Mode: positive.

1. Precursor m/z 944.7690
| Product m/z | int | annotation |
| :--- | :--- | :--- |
| 271.2408 | 1 | C20H31+ |
| 311.2506 | 2 |  |
| 313.2701 | 1 |  |
| 339.2880 | 1 | C21H39O3+ |
| 385.2746 | 1 | C25H37O3+ |
| 577.5134 | 1 |  |
| 599.5016 | 16 | C39H67O4+ |
| 601.5163 | 1 | C39H69O4+ |
| 603.5305 | 10 | C39H71O4+ |
| 604.5373 | 2 |  |
| 605.5397 | 2 | C38H71NO4+• |
| 621.4858 | 10 | C41H65O4+ |
| 623.4996 | 4 | C41H67O4+ |
| 627.5329 | 2 | C41H71O4+ |
| 629.5486 | 1 | C41H73O4+ |
| 631.5646 | 1 | C41H75O4+ |
| 644.5333 | 1 |  |
| 645.5405 | 3 | C41H73O5+ |
| 647.5026 | 1 | C43H67O4+ |
| 649.5153 | 1 | C43H69O4+ |
| 671.5064 | 1 | C45H67O4+ |
| 673.5190 | 4 | C45H69O4+ |
| 675.5323 | 2 | C45H71O4+ |
| 909.7781 | 1 |  |
| 927.7467 | 6 | C61H99O6+ |
| 944.7726 | 100 | precursor |
Result: Lipid: TG 58:10 (C61H98O6, [M+NH4]+). RT 10.1 min.

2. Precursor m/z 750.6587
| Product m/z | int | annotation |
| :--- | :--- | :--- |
| 88.1128 | 3 |  |
| 451.3776 | 10 | C28H51O4+ |
| 453.3919 | 3 | C28H53O4+ |
| 465.3936 | 3 | C29H53O4+ |
| 477.3957 | 3 | C30H53O4+ |
| 479.4077 | 12 | C30H55O4+ |
| 481.4268 | 7 | C30H57O4+ |
| 491.4100 | 3 | C31H55O4+ |
| 493.4280 | 4 | C31H57O4+ |
| 494.4903 | 3 | C32H64NO2+ |
| 505.4255 | 4 | C32H57O4+ |
| 507.4380 | 9 | C32H59O4+ |
| 519.4442 | 3 | C33H59O4+ |
| 521.4557 | 5 | C33H61O4+ |
| 522.5234 | 19 | C34H68NO2+ |
| 533.4587 | 4 | C34H61O4+ |
| 535.4697 | 6 | C34H63O4+ |
| 540.5372 | 7 | C34H70NO3+ |
| 547.4713 | 3 | C35H63O4+ |
| 561.4887 | 2 | C36H65O4+ |
| 563.5035 | 3 | C36H67O4+ |
| 575.5012 | 2 | C37H67O4+ |
| 577.5189 | 2 | C37H69O4+ |
| 603.5334 | 2 | C39H71O4+ |
| 715.6459 | 4 | C46H85NO4+• |
| 732.7216 | 8 |  |
| 733.6362 | 2 | C46H85O6+ |
| 750.6644 | 100 | precursor |
Result: Composition C46H88NO6+; not identified further. Class: Glycerolipids. Confidence 0.99. RT 9.4 min.

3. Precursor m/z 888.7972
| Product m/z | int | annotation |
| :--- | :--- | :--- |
| 88.1136 | 17 |  |
| 339.2882 | 9 | C21H39O3+ |
| 571.4709 | 5 |  |
| 575.5027 | 39 | C37H67O4+ |
| 577.5177 | 21 | C37H69O4+ |
| 589.4808 | 11 | C37H65O5+ |
| 601.5175 | 5 | C39H69O4+ |
| 603.5345 | 100 | C39H71O4+ |
| 871.7377 | 15 |  |
Result: Tentative composition C56H106NO6+. Confidence 0.54. RT 9.9 min.

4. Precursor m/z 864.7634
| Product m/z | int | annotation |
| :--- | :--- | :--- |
| 519.4414 | 10 |  |
| 549.4876 | 11 | C35H65O4+ |
| 563.4656 | 4 | C35H63O5+ |
| 565.4818 | 90 | C35H65O5+ |
| 577.5179 | 67 | C37H69O4+ |
| 591.4977 | 60 | C37H67O5+ |
| 593.5106 | 5 | C37H69O5+ |
| 619.5298 | 5 | C39H71O5+ |
| 847.7338 | 15 | C53H99O7+ |
| 864.7571 | 100 | precursor |
Result: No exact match. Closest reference: TG 50:2 ([M+NH4]+ 848.7702), shifted by +15.9949 (+O). Ion C53H102NO7+, neutral C53H98O7. The formula is firmer than the structure. RT 9.5 min.

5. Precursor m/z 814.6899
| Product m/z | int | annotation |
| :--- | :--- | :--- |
| 311.2595 | 2 | C19H35O3+ |
| 491.4077 | 5 | C31H55O4+ |
| 493.4235 | 2 | C31H57O4+ |
| 515.4073 | 3 | C33H55O4+ |
| 517.4235 | 7 | C33H57O4+ |
| 519.4380 | 3 | C33H59O4+ |
| 543.4385 | 9 | C35H59O4+ |
| 545.4535 | 35 | C35H61O4+ |
| 547.4714 | 15 | C35H63O4+ |
| 549.4830 | 2 |  |
| 571.4716 | 7 | C37H63O4+ |
| 573.4856 | 7 | C37H65O4+ |
| 575.5015 | 4 | C37H67O4+ |
| 599.5024 | 2 | C39H67O4+ |
| 797.6586 | 7 |  |
| 814.6887 | 100 | precursor |
Result: Level 3: TG 48:5 | C51H88O6 | [M+NH4]+. RT 9.6 min.

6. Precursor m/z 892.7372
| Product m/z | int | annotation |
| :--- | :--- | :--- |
| 311.2405 | 4 |  |
| 313.2724 | 1 | C19H37O3+ |
| 339.2888 | 2 | C21H39O3+ |
| 545.4557 | 4 | C35H61O4+ |
| 547.4702 | 30 | C35H63O4+ |
| 569.4561 | 1 | C37H61O4+ |
| 571.4702 | 2 | C37H63O4+ |
| 573.4836 | 1 | C37H65O4+ |
| 575.5010 | 8 | C37H67O4+ |
| 577.5174 | 21 | C37H69O4+ |
| 591.4955 | 4 | C37H67O5+ |
| 593.4471 | 1 |  |
| 593.5114 | 14 | C37H69O5+ |
| 595.4697 | 3 | C39H63O4+ |
| 601.5158 | 6 | C39H69O4+ |
| 603.5339 | 7 | C39H71O4+ |
| 605.5461 | 4 | C39H73O4+ |
| 619.5272 | 10 | C39H71O5+ |
| 621.4854 | 9 | C41H65O4+ |
| 623.5013 | 7 | C41H67O4+ |
| 647.5058 | 1 | C43H67O4+ |
| 649.5172 | 6 | C43H69O4+ |
| 857.7490 | 5 |  |
| 875.7384 | 13 | C57H97NO5+• |
| 892.7458 | 100 | precursor |
Result: Composition C57H98NO6+; not identified further. Class: Glycerolipids. Confidence 0.98. RT 9.9 min.

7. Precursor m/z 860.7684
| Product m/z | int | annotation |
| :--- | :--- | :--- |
| 88.1127 | 11 |  |
| 313.2736 | 8 | C19H37O3+ |
| 339.2877 | 12 | C21H39O3+ |
| 535.4919 | 5 |  |
| 547.4686 | 21 | C35H63O4+ |
| 549.4860 | 98 | C35H65O4+ |
| 561.4525 | 10 | C35H61O5+ |
| 561.5071 | 7 | C33H69O6+ |
| 563.5110 | 4 |  |
| 573.4818 | 6 |  |
| 575.5021 | 100 | C37H67O4+ |
| 577.5182 | 95 | C37H69O4+ |
| 587.4653 | 8 |  |
| 589.4781 | 7 |  |
| 603.5330 | 10 | C39H71O4+ |
| 825.6948 | 12 |  |
| 843.7062 | 46 |  |
Result: Composition C54H102NO6+; not identified further. Class: Glycerolipids. Confidence 0.99. RT 9.7 min.

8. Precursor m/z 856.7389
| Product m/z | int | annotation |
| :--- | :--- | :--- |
| 299.2578 | 1 | C18H35O3+ |
| 313.2719 | 1 | C19H37O3+ |
| 339.2878 | 1 | C21H39O3+ |
| 509.4503 | 1 |  |
| 521.4504 | 2 |  |
| 533.4539 | 14 | C34H61O4+ |
| 535.4713 | 2 | C34H63O4+ |
| 547.4703 | 7 | C35H63O4+ |
| 557.4587 | 3 | C36H61O4+ |
| 559.4729 | 4 | C36H63O4+ |
| 561.4824 | 2 |  |
| 571.4697 | 2 | C37H63O4+ |
| 573.4862 | 2 | C37H65O4+ |
| 583.4698 | 2 | C38H63O4+ |
| 585.4862 | 3 | C38H65O4+ |
| 587.5012 | 18 | C38H67O4+ |
| 589.5187 | 4 | C38H69O4+ |
| 597.4870 | 2 | C39H65O4+ |
| 599.5018 | 2 | C39H67O4+ |
| 601.5183 | 4 | C39H69O4+ |
| 603.5342 | 1 | C39H71O4+ |
| 611.5043 | 1 | C40H67O4+ |
| 613.5168 | 2 | C40H69O4+ |
| 821.7001 | 1 | C54H93O5+ |
| 838.8013 | 1 |  |
| 839.7104 | 6 | C54H95O6+ |
| 856.7369 | 100 | precursor |
Result: Level 3: TG 51:5 | C54H94O6 | [M+NH4]+. Sum composition; the individual chains are not resolved. RT 10.0 min.

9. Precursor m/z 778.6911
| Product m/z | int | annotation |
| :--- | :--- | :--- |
| 284.2957 | 2 | C18H38NO+ |
| 479.4081 | 24 | C30H55O4+ |
| 481.4236 | 9 | C30H57O4+ |
| 491.4121 | 2 | C31H55O4+ |
| 493.4237 | 12 | C31H57O4+ |
| 495.4388 | 2 | C31H59O4+ |
| 504.5112 | 2 | C34H66NO+ |
| 505.4232 | 9 | C32H57O4+ |
| 507.4393 | 38 | C32H59O4+ |
| 509.4537 | 8 | C32H61O4+ |
| 519.4388 | 12 | C33H59O4+ |
| 521.4553 | 16 | C33H61O4+ |
| 522.5227 | 24 | C34H68NO2+ |
| 533.4551 | 13 | C34H61O4+ |
| 535.4706 | 24 | C34H63O4+ |
| 540.5321 | 11 | C34H70NO3+ |
| 547.4692 | 11 | C35H63O4+ |
| 549.4857 | 10 | C35H65O4+ |
| 561.4846 | 12 | C36H65O4+ |
| 563.5007 | 11 | C36H67O4+ |
| 575.5009 | 9 | C37H67O4+ |
| 577.5153 | 3 | C37H69O4+ |
| 589.5182 | 3 | C38H69O4+ |
| 603.5322 | 3 | C39H71O4+ |
| 743.6204 | 5 |  |
| 760.7484 | 10 |  |
| 761.6647 | 3 | C48H89O6+ |
| 778.6918 | 100 | precursor |
Result: Composition C48H92NO6+; not identified further. Class: Glycerolipids. Confidence 1.00. RT 9.7 min.

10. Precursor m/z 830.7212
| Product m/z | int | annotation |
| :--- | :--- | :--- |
| 311.2568 | 3 | C19H35O3+ |
| 507.4396 | 16 | C32H59O4+ |
| 521.4551 | 11 | C33H61O4+ |
| 522.5224 | 3 | C34H68NO2+ |
| 531.4393 | 16 | C34H59O4+ |
| 533.4555 | 12 | C34H61O4+ |
| 535.4700 | 6 | C34H63O4+ |
| 545.4554 | 12 | C35H61O4+ |
| 547.4694 | 4 | C35H63O4+ |
| 559.4706 | 25 | C36H63O4+ |
| 561.4866 | 43 | C36H65O4+ |
| 563.5002 | 4 | C36H67O4+ |
| 571.4697 | 4 | C37H63O4+ |
| 573.4855 | 9 | C37H65O4+ |
| 575.5027 | 29 | C37H67O4+ |
| 585.4819 | 3 |  |
| 587.5015 | 6 | C38H67O4+ |
| 589.5176 | 5 | C38H69O4+ |
| 599.5024 | 4 | C39H67O4+ |
| 601.5163 | 3 | C39H69O4+ |
| 613.5169 | 2 | C40H69O4+ |
| 795.6849 | 2 | C52H91O5+ |
| 812.7815 | 8 |  |
| 813.6927 | 9 | C52H93O6+ |
| 830.7202 | 100 | precursor |
Result: [M+NH4]+ of TG 49:4, C52H92O6 (rule-based lipid annotation). RT 9.9 min.

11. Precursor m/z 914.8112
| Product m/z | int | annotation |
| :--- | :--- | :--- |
| 88.1140 | 29 |  |
| 339.2892 | 13 | C21H39O3+ |
| 601.5153 | 13 | C39H69O4+ |
| 603.5349 | 100 | C39H71O4+ |
| 615.4982 | 11 | C39H67O5+ |
| 627.5366 | 4 | C41H71O4+ |
| 629.5494 | 5 | C41H73O4+ |
| 879.7451 | 8 |  |
| 897.7540 | 23 |  |
Result: Composition C58H108NO6+; not identified further. Class: Glycerolipids. Confidence 0.99. RT 10.0 min.

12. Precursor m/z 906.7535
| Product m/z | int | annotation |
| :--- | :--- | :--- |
| 293.2281 | 1 | C22H29+ |
| 311.2410 | 1 |  |
| 339.2889 | 2 | C21H39O3+ |
| 559.4642 | 1 |  |
| 561.4871 | 17 | C36H65O4+ |
| 575.5025 | 4 | C37H67O4+ |
| 577.5215 | 1 | C37H69O4+ |
| 583.4766 | 1 | C38H63O4+ |
| 589.5220 | 2 |  |
| 591.5358 | 3 | C38H71O4+ |
| 601.5215 | 1 | C39H69O4+ |
| 603.5317 | 13 | C39H71O4+ |
| 605.5375 | 1 |  |
| 607.4697 | 1 | C40H63O4+ |
| 607.5336 | 2 |  |
| 609.4849 | 2 | C40H65O4+ |
| 619.4661 | 1 |  |
| 621.4859 | 2 | C41H65O4+ |
| 635.5122 | 1 |  |
| 637.5213 | 4 | C42H69O4+ |
| 647.5015 | 1 | C43H67O4+ |
| 649.5178 | 2 | C43H69O4+ |
| 824.6799 | 3 | C52H90NO6+ |
| 888.8043 | 1 |  |
| 889.7283 | 4 | C58H97O6+ |
| 889.7867 | 1 |  |
| 899.7238 | 1 |  |
| 906.7609 | 100 | precursor |
Result: Composition C58H100NO6+; not identified further. Class: Glycerolipids. Confidence 0.97. RT 10.0 min.

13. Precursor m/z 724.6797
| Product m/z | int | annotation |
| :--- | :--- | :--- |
| 313.2742 | 14 | C19H37O3+ |
| 339.2895 | 26 | C21H39O3+ |
| 425.3985 | 31 | C27H53O3+ |
| 451.4137 | 17 | C29H55O3+ |
| 689.6434 | 100 | C45H85O4+ |
| 707.6511 | 7 | C45H87O5+ |
| 724.6796 | 46 | precursor |
Result: Lipid: DG 42:1 (C45H86O5, [M+NH4]+). Sum composition; the individual chains are not resolved. RT 9.6 min.

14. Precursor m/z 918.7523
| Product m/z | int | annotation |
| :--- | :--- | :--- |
| 311.2375 | 1 | C22H31O+ |
| 339.2899 | 2 | C21H39O3+ |
| 573.4871 | 19 |  |
| 575.5002 | 1 |  |
| 577.5159 | 6 |  |
| 595.4703 | 2 |  |
| 601.5130 | 5 | C37H70NaO4+ |
| 603.5362 | 10 |  |
| 604.5419 | 2 |  |
| 605.5446 | 5 | C37H74NaO4+ |
| 617.5208 | 1 |  |
| 618.5122 | 1 | C38H68NO5+ |
| 619.4644 | 2 |  |
| 619.5252 | 11 |  |
| 621.4866 | 1 |  |
| 631.5601 | 1 | C39H76NaO4+ |
| 647.5077 | 1 |  |
| 649.5174 | 12 |  |
| 883.7747 | 2 |  |
| 901.7542 | 9 | C57H100NNaO5+• |
| 918.7656 | 100 |  |
Result: Composition C57H101NNaO6+; not identified further. Another ion of the same compound would help confirm this. Confidence 0.94. RT 10.0 min.

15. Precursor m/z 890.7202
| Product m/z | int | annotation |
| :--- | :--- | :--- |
| 311.2461 | 4 |  |
| 339.2882 | 7 | C21H39O3+ |
| 545.4545 | 41 | C35H61O4+ |
| 549.4844 | 11 | C35H65O4+ |
| 573.4875 | 12 | C37H65O4+ |
| 575.4977 | 22 |  |
| 577.5167 | 84 | C37H69O4+ |
| 589.4846 | 6 | C37H65O5+ |
| 591.4963 | 94 | C37H67O5+ |
| 601.5159 | 6 | C39H69O4+ |
| 603.5335 | 100 | C39H71O4+ |
| 604.5361 | 7 |  |
| 605.5432 | 14 |  |
| 617.5106 | 31 | C39H69O5+ |
| 619.4710 | 13 | C41H63O4+ |
| 619.5242 | 5 |  |
| 621.4836 | 31 | C41H65O4+ |
| 623.5063 | 5 | C41H67O4+ |
| 855.7410 | 9 |  |
| 873.6942 | 7 | C57H93O6+ |
| 873.7531 | 36 |  |
Result: Level 3: TG 54:9 | C57H92O6 | [M+NH4]+. RT 9.8 min.

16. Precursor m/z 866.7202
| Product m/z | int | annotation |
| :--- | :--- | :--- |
| 285.2428 | 2 | C17H33O3+ |
| 311.2409 | 5 |  |
| 521.4561 | 42 | C33H61O4+ |
| 543.4371 | 4 | C35H59O4+ |
| 545.4553 | 5 | C35H61O4+ |
| 551.5016 | 4 | C35H67O4+ |
| 565.4818 | 4 | C35H65O5+ |
| 567.4394 | 3 | C37H59O4+ |
| 575.4997 | 2 | C37H67O4+ |
| 579.5318 | 3 | C37H71O4+ |
| 593.5128 | 6 | C37H69O5+ |
| 595.4716 | 11 | C39H63O4+ |
| 597.4858 | 7 | C39H65O4+ |
| 599.5018 | 3 | C39H67O4+ |
| 621.4864 | 8 | C41H65O4+ |
| 623.5047 | 4 | C41H67O4+ |
| 649.5212 | 2 | C43H69O4+ |
| 849.6970 | 12 | C55H93O6+ |
| 866.7222 | 100 | precursor |
Result: [M+NH4]+ of TG 52:7, C55H92O6 (rule-based lipid annotation). RT 9.8 min.

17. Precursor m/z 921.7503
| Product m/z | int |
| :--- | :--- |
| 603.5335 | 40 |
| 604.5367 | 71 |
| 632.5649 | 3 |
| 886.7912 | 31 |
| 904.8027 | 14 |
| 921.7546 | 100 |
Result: Tentative composition C57H102NaO7+. RT 9.6 min.

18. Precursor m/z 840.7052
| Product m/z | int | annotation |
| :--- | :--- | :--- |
| 233.1906 | 1 | C16H25O+ |
| 309.2439 | 2 | C19H33O3+ |
| 495.4366 | 3 |  |
| 517.4241 | 4 | C33H57O4+ |
| 519.4393 | 2 | C33H59O4+ |
| 541.4254 | 2 | C35H57O4+ |
| 543.4366 | 6 |  |
| 545.4569 | 1 | C35H61O4+ |
| 569.4509 | 1 |  |
| 571.4705 | 29 | C37H63O4+ |
| 573.4859 | 14 | C37H65O4+ |
| 575.4972 | 3 |  |
| 597.4834 | 2 | C39H65O4+ |
| 823.6717 | 6 |  |
| 840.7066 | 100 | precursor |
Result: Composition C53H94NO6+; not identified further. Class: Glycerolipids. Confidence 0.98. RT 9.8 min.

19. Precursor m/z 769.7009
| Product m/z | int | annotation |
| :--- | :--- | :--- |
| 467.4012 | 2 |  |
| 468.4128 | 4 |  |
| 469.4140 | 7 |  |
| 470.4167 | 4 |  |
| 493.4260 | 2 |  |
| 494.4271 | 5 |  |
| 495.4289 | 12 |  |
| 496.4374 | 14 |  |
| 497.4444 | 12 |  |
| 498.4495 | 9 |  |
| 521.4501 | 1 |  |
| 522.4568 | 5 |  |
| 523.4600 | 12 |  |
| 524.4661 | 11 |  |
| 525.4772 | 3 |  |
| 526.4788 | 3 |  |
| 549.4870 | 1 | C30H65N2O6+ |
| 550.4880 | 4 |  |
| 551.4914 | 9 |  |
| 552.4967 | 9 |  |
| 553.5077 | 1 |  |
| 554.5107 | 1 |  |
| 578.5211 | 1 |  |
| 579.5240 | 3 |  |
| 580.5263 | 4 | C36H70NO4+ |
| 628.5366 | 3 |  |
| 752.6790 | 1 |  |
| 769.6987 | 100 | precursor |
Result: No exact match. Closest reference: TG 44:0 ([M+NH4]+ 768.7076), shifted by +0.9952 (+N -CH). So [M+NH4]+ of C46H89NO6. Treat the relationship as a lead only. RT 9.8 min.

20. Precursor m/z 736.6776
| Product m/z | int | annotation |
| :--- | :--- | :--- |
| 325.2666 | 4 |  |
| 339.2886 | 9 | C21H39O3+ |
| 437.3988 | 17 | C28H53O3+ |
| 451.3960 | 5 |  |
| 465.4306 | 8 | C30H57O3+ |
| 701.6421 | 100 | C46H85O4+ |
| 718.7120 | 7 |  |
| 719.6514 | 6 | C46H87O5+ |
Result: Likely formula C46H86O5 ([M+NH4]+, ion C46H90NO5+). Class: Glycerolipids. Confidence 0.94. RT 9.5 min.

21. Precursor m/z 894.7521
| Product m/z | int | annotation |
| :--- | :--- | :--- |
| 293.2256 | 1 | C22H29+ |
| 311.2390 | 3 | C22H31O+ |
| 313.2723 | 2 | C19H37O3+ |
| 339.2892 | 2 | C21H39O3+ |
| 545.4534 | 2 | C35H61O4+ |
| 547.4690 | 4 | C35H63O4+ |
| 549.4874 | 31 | C35H65O4+ |
| 571.4708 | 9 | C37H63O4+ |
| 573.4849 | 6 | C37H65O4+ |
| 577.5173 | 2 | C37H69O4+ |
| 595.4697 | 4 | C39H63O4+ |
| 597.4870 | 3 | C39H65O4+ |
| 621.4873 | 7 | C41H65O4+ |
| 623.5049 | 9 | C41H67O4+ |
| 625.5179 | 12 | C41H69O4+ |
| 627.5302 | 4 | C41H71O4+ |
| 649.5175 | 2 | C43H69O4+ |
| 877.7262 | 11 | C57H97O6+ |
| 894.7529 | 100 | precursor |
Result: triacylglycerol; TG 54:7; C57H96O6; [M+NH4]+. RT 10.1 min.

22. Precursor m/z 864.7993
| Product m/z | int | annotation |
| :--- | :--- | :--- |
| 88.1133 | 27 |  |
| 197.0800 | 3 | C10H13O4+ |
| 264.2673 | 1 | C18H34N+ |
| 549.4883 | 1 | C35H65O4+ |
| 551.5023 | 19 | C35H67O4+ |
| 577.5197 | 16 | C37H69O4+ |
| 579.5357 | 8 | C37H71O4+ |
| 591.4990 | 2 |  |
| 605.5493 | 2 | C39H73O4+ |
| 612.6027 | 1 |  |
| 825.6927 | 2 |  |
| 847.7343 | 3 |  |
| 847.7812 | 1 | C54H103O6+ |
| 864.7864 | 100 |  |
Result: Composition C54H106NO6+; not identified further. Class: Glycerolipids. Confidence 0.98. RT 10.1 min.

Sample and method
Organism: Homo sapiens
Genotype: GCKR wild-type overexpression
Material: cultured hepatoma cells
Strain: HuH-7 Lok
Time: 24 h
Treatment: oleic acid 200 uM
Medium: delipidated serum DMEM
Method: positive mode QTOF lipidomics
Title: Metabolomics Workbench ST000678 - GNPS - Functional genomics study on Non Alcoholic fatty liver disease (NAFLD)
